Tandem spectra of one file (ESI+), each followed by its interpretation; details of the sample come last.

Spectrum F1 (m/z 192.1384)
58.065, 131 "C3H8N+"; 105.070, 99 "C8H9+ (loss of C4H9NO)"
120.024, 27; 133.065, 491 "C9H9O+ (loss of C3H9N)"
192.138, 1000 "C12H18NO+ (precursor)"
-> Ion formula C12H18NO+; adduct and structure open. Estimated probability 0.91. RT 45 s.
Structure candidates for C12H18NO [M]+, most likely first: (4-acetylphenyl)methyl-trimethylazanium, CC(=O)c1ccc(C[N+](C)(C)C)cc1 0.30 | something else 0.70

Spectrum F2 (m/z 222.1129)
58.065, 308 "C3H8N+"; 59.073, 31
60.081, 11; 87.044, 10
90.977, 22; 91.054, 82 "C7H7+"
91.980, 10; 107.050, 8
118.041, 27; 119.049, 326 "C8H7O+"
135.044, 86 "C8H7O2+ (loss of C4H9NO)"; 163.039, 116 "C9H7O3+ (loss of C3H9N)"
178.123, 377 "C11H16NO+ (loss of CO2)"; 222.113, 1000 "C12H16NO3+ (precursor)"
-> Ion formula C12H16NO3+; adduct and structure open. Estimated probability 1.00. RT 46 s.
Structure candidates for C12H16NO3 [M]+, most likely first: C[N+](C)(C)CC(=O)c1ccc(C(=O)O)cc1 (in silico) 0.09 | C[N+](C)(C)C(C(=O)O)C(=O)c1ccccc1 (in silico) 0.07 | something else 0.84

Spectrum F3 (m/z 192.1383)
58.065, 132 "C3H8N+"; 105.070, 96 "C8H9+ (loss of C4H9NO)"
133.065, 488 "C9H9O+ (loss of C3H9N)"; 192.138, 1000 "C12H18NO+ (precursor)"
-> Ion formula C12H18NO+; adduct and structure open. Estimated probability 0.91. RT 61 s.
Structure candidates for C12H18NO [M]+, most likely first: (4-acetylphenyl)methyl-trimethylazanium, CC(=O)c1ccc(C[N+](C)(C)C)cc1 0.30 | something else 0.70

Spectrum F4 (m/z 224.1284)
58.065, 93 "C3H8N+"; 60.081, 54 "C3H10N+"
79.054, 53 "C6H7+"; 91.054, 30 "C7H7+"
93.070, 177 "C7H9+"; 119.049, 41 "C8H7O+"
121.065, 147 "C8H9O+"; 155.975, 13
159.969, 7; 165.055, 322 "C9H9O3+ (loss of C3H9N)"
177.956, 8; 200.972, 19
224.128, 1000 "C12H18NO3+ (precursor)"
-> Ion formula C12H18NO3+; adduct and structure open. Estimated probability 1.00. RT 60 s.
Structure candidates for C12H18NO3 [M]+, most likely first: tyrosine betaine, C[N+](C)(C)C(Cc1ccc(O)cc1)C(=O)O 0.10 | C[N+](C)(C)CC(OC(=O)O)c1ccccc1 (in silico) 0.05 | something else 0.85

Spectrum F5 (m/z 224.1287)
58.065, 92 "C3H8N+"; 60.081, 54 "C3H10N+"
79.054, 62 "C6H7+"; 91.054, 31 "C7H7+"
93.070, 182 "C7H9+"; 119.049, 39 "C8H7O+"
121.065, 145 "C8H9O+"; 141.959, 8
155.975, 17; 156.983, 8
159.969, 11; 165.055, 326 "C9H9O3+ (loss of C3H9N)"
177.956, 13; 200.972, 19
224.128, 1000 "C12H18NO3+ (precursor)"
-> Ion formula C12H18NO3+; adduct and structure open. Estimated probability 1.00. RT 49 s.
Structure candidates for C12H18NO3 [M]+, most likely first: tyrosine betaine, C[N+](C)(C)C(Cc1ccc(O)cc1)C(=O)O 0.10 | C[N+](C)(C)CC(OC(=O)O)c1ccccc1 (in silico) 0.05 | something else 0.85

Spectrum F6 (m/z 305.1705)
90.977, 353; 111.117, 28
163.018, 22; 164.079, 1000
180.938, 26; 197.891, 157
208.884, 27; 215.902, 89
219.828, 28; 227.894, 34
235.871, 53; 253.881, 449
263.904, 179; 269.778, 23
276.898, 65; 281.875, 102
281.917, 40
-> No annotation. RT 49 s.

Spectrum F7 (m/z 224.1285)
58.065, 89 "C3H8N+"; 60.081, 54 "C3H10N+"
79.054, 51 "C6H7+"; 91.054, 33 "C7H7+"
93.070, 184 "C7H9+"; 113.964, 6
119.049, 44 "C8H7O+"; 121.065, 137 "C8H9O+"
141.959, 8; 155.975, 18
156.982, 8; 159.969, 7
165.055, 302 "C9H9O3+ (loss of C3H9N)"; 177.956, 14
200.972, 26; 224.128, 1000 "C12H18NO3+ (precursor)"
-> Ion formula C12H18NO3+; adduct and structure open. Estimated probability 1.00. RT 54 s.
Structure candidates for C12H18NO3 [M]+, most likely first: tyrosine betaine, C[N+](C)(C)C(Cc1ccc(O)cc1)C(=O)O 0.10 | C[N+](C)(C)CC(OC(=O)O)c1ccccc1 (in silico) 0.05 | something else 0.85

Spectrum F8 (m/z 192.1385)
58.065, 134 "C3H8N+"; 105.070, 95 "C8H9+ (loss of C4H9NO)"
133.065, 484 "C9H9O+ (loss of C3H9N)"; 168.939, 10
192.138, 1000 "C12H18NO+ (precursor)"
-> Ion formula C12H18NO+; adduct and structure open. Estimated probability 0.91. RT 50 s.
Structure candidates for C12H18NO [M]+, most likely first: (4-acetylphenyl)methyl-trimethylazanium, CC(=O)c1ccc(C[N+](C)(C)C)cc1 0.30 | something else 0.70

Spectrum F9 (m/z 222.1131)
58.065, 333 "C3H8N+"; 59.073, 36
60.081, 13; 87.044, 10
91.054, 84 "C7H7+"; 106.087, 17 "C4H12NO2+"
118.042, 21; 119.049, 344 "C8H7O+"
135.044, 87 "C8H7O2+ (loss of C4H9NO)"; 138.055, 10
142.104, 19; 163.039, 111 "C9H7O3+ (loss of C3H9N)"
163.076, 8; 178.123, 371 "C11H16NO+ (loss of CO2)"
204.088, 10; 222.113, 1000 "C12H16NO3+ (precursor)"
-> Ion formula C12H16NO3+; adduct and structure open. Estimated probability 1.00. RT 57 s.
Structure candidates for C12H16NO3 [M]+, most likely first: C[N+](C)(C)CC(=O)c1ccc(C(=O)O)cc1 (in silico) 0.09 | C[N+](C)(C)C(C(=O)O)C(=O)c1ccccc1 (in silico) 0.07 | something else 0.84

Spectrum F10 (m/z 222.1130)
58.065, 301 "C3H8N+"; 59.073, 30
60.081, 11; 87.044, 8
91.054, 80 "C7H7+"; 107.050, 8
118.042, 20; 119.049, 303 "C8H7O+"
135.044, 79 "C8H7O2+ (loss of C4H9NO)"; 163.039, 109 "C9H7O3+ (loss of C3H9N)"
178.123, 365 "C11H16NO+ (loss of CO2)"; 222.113, 1000 "C12H16NO3+ (precursor)"
-> Ion formula C12H16NO3+; adduct and structure open. Estimated probability 1.00. RT 52 s.
Structure candidates for C12H16NO3 [M]+, most likely first: C[N+](C)(C)CC(=O)c1ccc(C(=O)O)cc1 (in silico) 0.09 | C[N+](C)(C)C(C(=O)O)C(=O)c1ccccc1 (in silico) 0.07 | something else 0.84

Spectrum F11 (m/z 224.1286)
58.065, 91 "C3H8N+"; 60.081, 55 "C3H10N+"
79.054, 59 "C6H7+"; 91.054, 30 "C7H7+"
93.070, 188 "C7H9+"; 119.049, 43 "C8H7O+"
121.065, 152 "C8H9O+"; 155.975, 8
159.969, 7; 165.055, 344 "C9H9O3+ (loss of C3H9N)"
200.955, 8; 200.975, 8
224.128, 1000 "C12H18NO3+ (precursor)"
-> Ion formula C12H18NO3+; adduct and structure open. Estimated probability 1.00. RT 44 s.
Structure candidates for C12H18NO3 [M]+, most likely first: tyrosine betaine, C[N+](C)(C)C(Cc1ccc(O)cc1)C(=O)O 0.10 | C[N+](C)(C)CC(OC(=O)O)c1ccccc1 (in silico) 0.05 | something else 0.85

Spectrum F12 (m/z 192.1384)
58.065, 136 "C3H8N+"; 105.070, 99 "C8H9+ (loss of C4H9NO)"
133.065, 508 "C9H9O+ (loss of C3H9N)"; 151.018, 11
192.138, 1000 "C12H18NO+ (precursor)"
-> Ion formula C12H18NO+; adduct and structure open. Estimated probability 0.91. RT 56 s.
Structure candidates for C12H18NO [M]+, most likely first: (4-acetylphenyl)methyl-trimethylazanium, CC(=O)c1ccc(C[N+](C)(C)C)cc1 0.30 | something else 0.70

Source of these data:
Organism listed for the study: Cyanobacteria
Acquired on: Q Exactive
Study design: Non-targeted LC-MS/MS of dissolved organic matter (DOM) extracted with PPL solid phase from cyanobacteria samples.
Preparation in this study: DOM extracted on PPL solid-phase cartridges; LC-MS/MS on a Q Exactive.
Extract: PPL solid phase extraction
Material: dissolved organic matter PPL extract
Data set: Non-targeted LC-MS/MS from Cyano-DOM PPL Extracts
